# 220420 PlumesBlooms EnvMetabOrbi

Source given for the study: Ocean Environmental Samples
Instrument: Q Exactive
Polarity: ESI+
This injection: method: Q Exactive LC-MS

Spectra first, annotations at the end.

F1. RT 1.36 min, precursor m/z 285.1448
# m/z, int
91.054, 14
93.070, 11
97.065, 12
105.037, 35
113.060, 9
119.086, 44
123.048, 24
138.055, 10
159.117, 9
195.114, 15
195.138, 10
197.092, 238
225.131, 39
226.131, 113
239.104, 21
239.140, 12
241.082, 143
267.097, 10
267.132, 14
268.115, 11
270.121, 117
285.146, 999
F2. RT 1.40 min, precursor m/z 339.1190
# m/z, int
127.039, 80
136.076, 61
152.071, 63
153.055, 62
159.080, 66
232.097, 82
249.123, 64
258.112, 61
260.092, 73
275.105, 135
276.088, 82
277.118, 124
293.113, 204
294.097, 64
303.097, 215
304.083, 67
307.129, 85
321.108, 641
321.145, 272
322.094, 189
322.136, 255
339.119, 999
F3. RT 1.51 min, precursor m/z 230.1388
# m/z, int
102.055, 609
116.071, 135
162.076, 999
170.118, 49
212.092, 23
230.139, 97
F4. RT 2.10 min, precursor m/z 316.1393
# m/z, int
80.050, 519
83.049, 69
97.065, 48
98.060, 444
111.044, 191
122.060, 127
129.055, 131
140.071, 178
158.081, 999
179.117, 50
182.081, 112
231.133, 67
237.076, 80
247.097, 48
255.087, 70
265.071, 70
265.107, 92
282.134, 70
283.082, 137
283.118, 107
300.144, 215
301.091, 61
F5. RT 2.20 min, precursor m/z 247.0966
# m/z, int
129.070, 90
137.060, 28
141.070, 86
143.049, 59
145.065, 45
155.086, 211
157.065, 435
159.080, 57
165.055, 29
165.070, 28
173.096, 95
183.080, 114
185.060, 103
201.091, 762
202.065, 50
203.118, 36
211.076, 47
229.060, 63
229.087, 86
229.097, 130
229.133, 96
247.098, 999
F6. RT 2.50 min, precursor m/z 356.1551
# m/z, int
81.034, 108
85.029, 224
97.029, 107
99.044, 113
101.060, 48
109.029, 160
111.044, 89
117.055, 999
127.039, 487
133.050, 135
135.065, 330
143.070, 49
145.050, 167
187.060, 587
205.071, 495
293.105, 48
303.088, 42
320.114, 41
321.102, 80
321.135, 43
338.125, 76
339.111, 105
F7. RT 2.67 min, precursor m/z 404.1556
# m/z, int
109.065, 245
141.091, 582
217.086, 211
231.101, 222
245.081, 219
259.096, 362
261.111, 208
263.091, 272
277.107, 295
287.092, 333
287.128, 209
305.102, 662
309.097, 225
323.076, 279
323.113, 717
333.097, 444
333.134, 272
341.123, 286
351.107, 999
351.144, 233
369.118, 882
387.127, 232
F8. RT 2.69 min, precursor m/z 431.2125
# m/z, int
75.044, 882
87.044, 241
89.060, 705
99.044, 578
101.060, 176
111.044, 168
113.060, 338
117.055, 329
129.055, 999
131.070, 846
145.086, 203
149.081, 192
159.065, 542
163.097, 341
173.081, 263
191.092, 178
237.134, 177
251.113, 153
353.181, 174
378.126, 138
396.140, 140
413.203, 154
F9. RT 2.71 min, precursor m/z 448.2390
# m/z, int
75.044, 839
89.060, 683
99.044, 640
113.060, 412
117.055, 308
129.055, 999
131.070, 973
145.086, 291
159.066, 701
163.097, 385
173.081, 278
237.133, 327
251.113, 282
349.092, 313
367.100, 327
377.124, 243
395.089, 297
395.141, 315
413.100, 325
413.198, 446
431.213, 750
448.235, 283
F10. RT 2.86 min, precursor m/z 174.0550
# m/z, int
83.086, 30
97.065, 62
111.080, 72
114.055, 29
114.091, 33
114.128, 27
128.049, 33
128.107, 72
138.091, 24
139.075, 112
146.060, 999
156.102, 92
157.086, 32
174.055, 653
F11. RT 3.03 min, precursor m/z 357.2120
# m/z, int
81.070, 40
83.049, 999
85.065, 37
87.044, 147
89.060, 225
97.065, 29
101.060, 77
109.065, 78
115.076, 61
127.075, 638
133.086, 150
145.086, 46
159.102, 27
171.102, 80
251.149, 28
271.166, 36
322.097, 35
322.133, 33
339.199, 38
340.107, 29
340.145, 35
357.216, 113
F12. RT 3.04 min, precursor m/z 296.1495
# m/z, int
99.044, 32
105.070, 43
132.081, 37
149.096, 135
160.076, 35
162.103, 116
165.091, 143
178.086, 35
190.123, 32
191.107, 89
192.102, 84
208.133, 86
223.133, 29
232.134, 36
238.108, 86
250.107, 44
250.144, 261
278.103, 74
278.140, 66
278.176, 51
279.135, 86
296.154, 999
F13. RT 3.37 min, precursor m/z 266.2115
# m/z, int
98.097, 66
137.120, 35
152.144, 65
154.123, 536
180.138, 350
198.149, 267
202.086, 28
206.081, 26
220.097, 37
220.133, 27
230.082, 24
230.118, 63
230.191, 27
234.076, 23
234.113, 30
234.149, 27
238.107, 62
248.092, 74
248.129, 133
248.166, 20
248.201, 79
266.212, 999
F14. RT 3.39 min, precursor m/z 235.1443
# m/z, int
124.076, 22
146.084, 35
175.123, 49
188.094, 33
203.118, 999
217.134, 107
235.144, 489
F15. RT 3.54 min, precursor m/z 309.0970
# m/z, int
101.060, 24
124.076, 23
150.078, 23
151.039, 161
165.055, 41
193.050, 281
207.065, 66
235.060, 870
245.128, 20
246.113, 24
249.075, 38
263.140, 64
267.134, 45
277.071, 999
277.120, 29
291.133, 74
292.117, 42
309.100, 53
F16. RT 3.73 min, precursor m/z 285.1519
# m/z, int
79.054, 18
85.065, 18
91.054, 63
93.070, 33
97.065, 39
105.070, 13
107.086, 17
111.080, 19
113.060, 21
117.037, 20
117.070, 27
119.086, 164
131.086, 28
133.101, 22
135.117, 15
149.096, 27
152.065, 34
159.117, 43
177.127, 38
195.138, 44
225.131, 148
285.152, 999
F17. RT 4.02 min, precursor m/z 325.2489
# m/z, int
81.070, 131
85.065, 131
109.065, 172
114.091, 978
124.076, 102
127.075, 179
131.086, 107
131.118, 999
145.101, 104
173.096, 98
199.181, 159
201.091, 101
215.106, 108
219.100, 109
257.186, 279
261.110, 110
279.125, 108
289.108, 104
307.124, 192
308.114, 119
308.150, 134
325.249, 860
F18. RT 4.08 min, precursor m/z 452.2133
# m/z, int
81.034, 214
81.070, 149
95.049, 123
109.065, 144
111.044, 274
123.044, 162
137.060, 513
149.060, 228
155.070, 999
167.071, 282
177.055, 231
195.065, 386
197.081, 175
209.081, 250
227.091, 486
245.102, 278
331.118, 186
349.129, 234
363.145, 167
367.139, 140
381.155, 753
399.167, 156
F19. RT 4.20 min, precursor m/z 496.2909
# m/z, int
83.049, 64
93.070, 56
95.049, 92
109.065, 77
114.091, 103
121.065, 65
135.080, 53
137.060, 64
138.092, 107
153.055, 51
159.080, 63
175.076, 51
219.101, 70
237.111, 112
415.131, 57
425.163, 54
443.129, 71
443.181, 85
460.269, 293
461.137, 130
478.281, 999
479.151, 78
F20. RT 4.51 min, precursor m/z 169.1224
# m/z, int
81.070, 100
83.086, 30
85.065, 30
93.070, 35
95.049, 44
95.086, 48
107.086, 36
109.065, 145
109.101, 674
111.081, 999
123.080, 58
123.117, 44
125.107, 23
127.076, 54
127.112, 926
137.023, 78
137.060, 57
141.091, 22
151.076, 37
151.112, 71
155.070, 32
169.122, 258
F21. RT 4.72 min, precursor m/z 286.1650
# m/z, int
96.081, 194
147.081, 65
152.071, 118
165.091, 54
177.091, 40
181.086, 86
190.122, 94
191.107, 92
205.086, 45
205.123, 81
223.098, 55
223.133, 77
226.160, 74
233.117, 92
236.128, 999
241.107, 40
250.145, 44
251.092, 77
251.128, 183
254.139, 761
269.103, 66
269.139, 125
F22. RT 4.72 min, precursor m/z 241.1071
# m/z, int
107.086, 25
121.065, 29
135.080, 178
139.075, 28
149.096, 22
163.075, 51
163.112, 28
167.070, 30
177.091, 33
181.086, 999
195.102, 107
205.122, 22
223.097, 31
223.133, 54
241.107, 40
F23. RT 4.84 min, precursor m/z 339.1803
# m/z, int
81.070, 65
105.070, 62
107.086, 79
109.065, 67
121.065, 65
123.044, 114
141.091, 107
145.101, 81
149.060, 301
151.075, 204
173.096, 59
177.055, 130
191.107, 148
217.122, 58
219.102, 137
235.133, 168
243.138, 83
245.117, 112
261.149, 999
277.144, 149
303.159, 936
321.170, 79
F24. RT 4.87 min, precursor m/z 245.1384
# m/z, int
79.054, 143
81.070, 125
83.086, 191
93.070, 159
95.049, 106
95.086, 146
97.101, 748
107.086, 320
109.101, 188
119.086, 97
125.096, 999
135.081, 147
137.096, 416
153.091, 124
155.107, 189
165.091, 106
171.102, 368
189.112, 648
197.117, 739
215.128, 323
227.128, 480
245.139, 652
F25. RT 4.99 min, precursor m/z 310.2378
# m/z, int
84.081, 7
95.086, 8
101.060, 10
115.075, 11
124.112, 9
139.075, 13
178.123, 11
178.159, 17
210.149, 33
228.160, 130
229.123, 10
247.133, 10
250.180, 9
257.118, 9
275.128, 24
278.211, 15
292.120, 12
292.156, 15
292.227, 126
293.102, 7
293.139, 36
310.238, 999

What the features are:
F1 (285.1448): Likely formula C13H20N2O5 ([M+H]+, ion C13H21N2O5+). Likely class: Carboxylic acids and derivatives.
Assigned peaks: 91.054 C7H7+; 93.070 C7H9+; 97.065 C6H9O+; 119.086 C9H11+; 138.055 C7H8NO2+; 195.114 C10H15N2O2+; 195.138 C12H19O2+; 197.092 C9H13N2O3+; 226.131 C11H18N2O3+•; 239.140 C12H19N2O3+; 241.082 C10H13N2O5+; 270.121 C12H18N2O5+•; 285.146 C13H21N2O5+ precursor
Ranked candidates for C13H20N2O5 [M+H]+: 0.46 Palythene, CC=CNC1=C(OC)C(=NCC(=O)O)CC(O)(CO)C1; 0.54 other
F2 (339.1190): Ion formula C15H19N2O7+; adduct and structure open.
Assigned peaks: 127.039 C6H7O3+; 136.076 C8H10NO+; 152.071 C8H10NO2+; 153.055 C8H9O3+; 159.080 C11H11O+; 232.097 C13H14NO3+; 249.123 C13H17N2O3+; 260.092 C14H14NO4+; 277.118 C14H17N2O4+; 293.113 C14H17N2O5+; 294.097 C14H16NO6+; 304.083 C15H14NO6+; 321.108 C15H17N2O6+; 339.119 C15H19N2O7+ precursor
F3 (230.1388): Likely formula C11H19NO4 ([M+H]+, ion C11H20NO4+).
Assigned peaks: 102.055 C4H8NO2+; 116.071 C5H10NO2+; 162.076 C6H12NO4+; 170.118 C9H16NO2+; 230.139 C11H20NO4+ precursor
F4 (316.1393): Ion formula C14H22NO7+; adduct and structure open.
Assigned peaks: 80.050 C5H6N+; 83.049 C5H7O+; 97.065 C6H9O+; 98.060 C5H8NO+; 111.044 C6H7O2+; 122.060 C7H8NO+; 129.055 C6H9O3+; 140.071 C7H10NO2+; 158.081 C7H12NO3+; 182.081 C9H12NO3+; 237.076 C12H13O5+; 255.087 C12H15O6+
F5 (247.0966): Ion formula C14H15O4+; adduct and structure open.
Assigned peaks: 129.070 C10H9+; 141.070 C11H9+; 143.049 C10H7O+; 145.065 C10H9O+; 155.086 C12H11+; 157.065 C11H9O+; 159.080 C11H11O+; 173.096 C12H13O+; 183.080 C13H11O+; 185.060 C12H9O2+; 201.091 C13H13O2+; 211.076 C14H11O2+; 247.098 C14H15O4+ precursor
F6 (356.1551): Likely formula C13H22O10 ([M+NH4]+, ion C13H26NO10+). Likely class: Glycerolipids.
Assigned peaks: 81.034 C5H5O+; 85.029 C4H5O2+; 97.029 C5H5O2+; 99.044 C5H7O2+; 101.060 C5H9O2+; 109.029 C6H5O2+; 111.044 C6H7O2+; 117.055 C5H9O3+; 127.039 C6H7O3+; 133.050 C5H9O4+; 143.070 C7H11O3+; 145.050 C6H9O4+; 187.060 C8H11O5+; 205.071 C8H13O6+
F7 (404.1556): Unassigned.
F8 (431.2125): Likely formula C17H34O12 ([M+H]+, ion C17H35O12+).
Assigned peaks: 75.044 C3H7O2+; 87.044 C4H7O2+; 89.060 C4H9O2+; 99.044 C5H7O2+; 101.060 C5H9O2+; 111.044 C6H7O2+; 113.060 C6H9O2+; 117.055 C5H9O3+; 129.055 C6H9O3+; 131.070 C6H11O3+; 149.081 C6H13O4+; 159.065 C7H11O4+; 163.097 C7H15O4+; 173.081 C8H13O4+; 191.092 C8H15O5+; 237.134 C10H21O6+; 251.113 C10H19O7+; 353.181 C15H29O9+; 413.203 C17H33O11+
F9 (448.2390): Ion formula C17H38NO12+; adduct and structure open. Another ion of the same compound would help confirm this.
Assigned peaks: 75.044 C3H7O2+; 89.060 C4H9O2+; 99.044 C5H7O2+; 113.060 C6H9O2+; 117.055 C5H9O3+; 129.055 C6H9O3+; 131.070 C6H11O3+; 159.066 C7H11O4+; 163.097 C7H15O4+; 173.081 C8H13O4+; 237.133 C10H21O6+; 431.213 C17H35O12+; 448.235 C17H38NO12+ precursor
F10 (174.0550): Likely formula C10H7NO2 ([M+H]+, ion C10H8NO2+).
Assigned peaks: 146.060 C9H8NO+; 174.055 C10H8NO2+ precursor
Ranked candidates for C10H7NO2 [M+H]+: 0.43 2-quinolinecarboxylic acid, O=C(O)c1ccc2ccccc2n1; 0.57 other
F11 (357.2120): Likely formula C15H32O9 ([M+H]+, ion C15H33O9+). Likely class: Organooxygen compounds.
Assigned peaks: 81.070 C6H9+; 83.049 C5H7O+; 87.044 C4H7O2+; 89.060 C4H9O2+; 101.060 C5H9O2+; 109.065 C7H9O+; 115.076 C6H11O2+; 127.075 C7H11O2+; 171.102 C9H15O3+; 357.216 C15H33O9+ precursor
F12 (296.1495): Not annotated.
F13 (266.2115): Ion formula C16H28NO2+; adduct and structure open.
Assigned peaks: 98.097 C6H12N+; 152.144 C10H18N+; 154.123 C9H16NO+; 180.138 C11H18NO+; 198.149 C11H20NO2+; 230.191 C16H24N+; 248.201 C16H26NO+; 266.212 C16H28NO2+ precursor
F14 (235.1443): Likely formula C13H18N2O2 ([M+H]+, ion C13H19N2O2+).
Assigned peaks: 175.123 C11H15N2+; 203.118 C12H15N2O+; 217.134 C13H17N2O+; 235.144 C13H19N2O2+ precursor
F15 (309.0970): Likely formula C15H16O7 ([M+H]+, ion C15H17O7+).
Assigned peaks: 151.039 C8H7O3+; 165.055 C9H9O3+; 193.050 C10H9O4+; 207.065 C11H11O4+; 235.060 C12H11O5+; 277.071 C14H13O6+; 309.100 C15H17O7+ precursor
F16 (285.1519): Best ion formula, uncertain: C15H25O3S+.
Assigned peaks: 79.054 C6H7+; 85.065 C5H9O+; 91.054 C7H7+; 93.070 C7H9+; 97.065 C6H9O+; 105.070 C8H9+; 107.086 C8H11+; 111.080 C7H11O+; 113.060 C6H9O2+; 117.037 C5H9OS+; 117.070 C9H9+; 119.086 C9H11+; 131.086 C10H11+; 135.117 C10H15+; 149.096 C10H13O+; 152.065 C9H12S+•; 177.127 C12H17O+; 195.138 C12H19O2+; 225.131 C13H21OS+; 285.152 C15H25O3S+ precursor
F17 (325.2489): Ion formula C18H33N2O3+; adduct and structure open.
Assigned peaks: 81.070 C6H9+; 85.065 C5H9O+; 109.065 C7H9O+; 114.091 C6H12NO+; 124.076 C7H10NO+; 127.075 C7H11O2+; 131.086 C10H11+; 131.118 C6H15N2O+; 173.096 C12H13O+; 199.181 C11H23N2O+; 257.186 C13H25N2O3+; 325.249 C18H33N2O3+ precursor
F18 (452.2133): Likely formula C19H30O11 ([M+NH4]+, ion C19H34NO11+).
Assigned peaks: 81.034 C5H5O+; 81.070 C6H9+; 95.049 C6H7O+; 109.065 C7H9O+; 111.044 C6H7O2+; 123.044 C7H7O2+; 137.060 C8H9O2+; 149.060 C9H9O2+; 155.070 C8H11O3+; 167.071 C9H11O3+; 177.055 C10H9O3+; 195.065 C10H11O4+; 197.081 C10H13O4+; 209.081 C11H13O4+; 227.091 C11H15O5+; 245.102 C11H17O6+; 349.129 C18H21O7+; 363.145 C19H23O7+; 367.139 C18H23O8+; 381.155 C19H25O8+
F19 (496.2909): Ion formula C26H42NO8+; adduct and structure open.
Assigned peaks: 83.049 C5H7O+; 93.070 C7H9+; 95.049 C6H7O+; 109.065 C7H9O+; 114.091 C6H12NO+; 121.065 C8H9O+; 137.060 C8H9O2+; 138.092 C8H12NO+; 153.055 C8H9O3+; 159.080 C11H11O+; 175.076 C11H11O2+; 460.269 C26H38NO6+; 478.281 C26H40NO7+
F20 (169.1224): Ion formula C10H17O2+; adduct and structure open.
Assigned peaks: 81.070 C6H9+; 95.049 C6H7O+; 95.086 C7H11+; 109.065 C7H9O+; 109.101 C8H13+; 111.081 C7H11O+; 123.080 C8H11O+; 123.117 C9H15+; 127.076 C7H11O2+; 127.112 C8H15O+; 151.112 C10H15O+; 169.122 C10H17O2+ precursor
F21 (286.1650): Best ion formula, uncertain: C14H24NO5+.
Assigned peaks: 96.081 C6H10N+; 147.081 C10H11O+; 152.071 C8H10NO2+; 165.091 C10H13O2+; 177.091 C11H13O2+; 181.086 C10H13O3+; 190.122 C12H16NO+; 191.107 C12H15O2+; 205.086 C12H13O3+; 205.123 C13H17O2+; 223.098 C12H15O4+; 223.133 C13H19O3+; 233.117 C14H17O3+; 236.128 C13H18NO3+; 241.107 C12H17O5+; 251.128 C14H19O4+; 254.139 C13H20NO4+; 269.139 C14H21O5+
F22 (241.1071): Likely formula C12H16O5 ([M+H]+, ion C12H17O5+).
Assigned peaks: 163.075 C10H11O2+; 181.086 C10H13O3+; 195.102 C11H15O3+; 241.107 C12H17O5+ precursor
F23 (339.1803): Ion formula C18H27O6+; adduct and structure open.
Assigned peaks: 81.070 C6H9+; 105.070 C8H9+; 107.086 C8H11+; 109.065 C7H9O+; 121.065 C8H9O+; 123.044 C7H7O2+; 141.091 C8H13O2+; 149.060 C9H9O2+; 151.075 C9H11O2+; 173.096 C12H13O+; 177.055 C10H9O3+; 191.107 C12H15O2+; 217.122 C14H17O2+; 219.102 C13H15O3+; 235.133 C14H19O3+; 243.138 C16H19O2+; 245.117 C15H17O3+; 261.149 C16H21O3+; 277.144 C16H21O4+; 303.159 C18H23O4+; 321.170 C18H25O5+
F24 (245.1384): Ion formula C12H21O5+; adduct and structure open.
Assigned peaks: 79.054 C6H7+; 81.070 C6H9+; 83.086 C6H11+; 93.070 C7H9+; 95.049 C6H7O+; 95.086 C7H11+; 97.101 C7H13+; 107.086 C8H11+; 109.101 C8H13+; 119.086 C9H11+; 125.096 C8H13O+; 137.096 C9H13O+; 153.091 C9H13O2+; 155.107 C9H15O2+; 165.091 C10H13O2+; 171.102 C9H15O3+; 189.112 C9H17O4+; 197.117 C11H17O3+; 215.128 C11H19O4+; 227.128 C12H19O4+; 245.139 C12H21O5+ precursor
F25 (310.2378): Likely formula C18H31NO3 ([M+H]+, ion C18H32NO3+).
Assigned peaks: 84.081 C5H10N+; 95.086 C7H11+; 101.060 C5H9O2+; 115.075 C6H11O2+; 124.112 C8H14N+; 139.075 C8H11O2+; 178.123 C11H16NO+; 178.159 C12H20N+; 210.149 C12H20NO2+; 228.160 C12H22NO3+; 250.180 C15H24NO2+; 278.211 C17H28NO2+; 292.227 C18H30NO2+; 310.238 C18H32NO3+ precursor
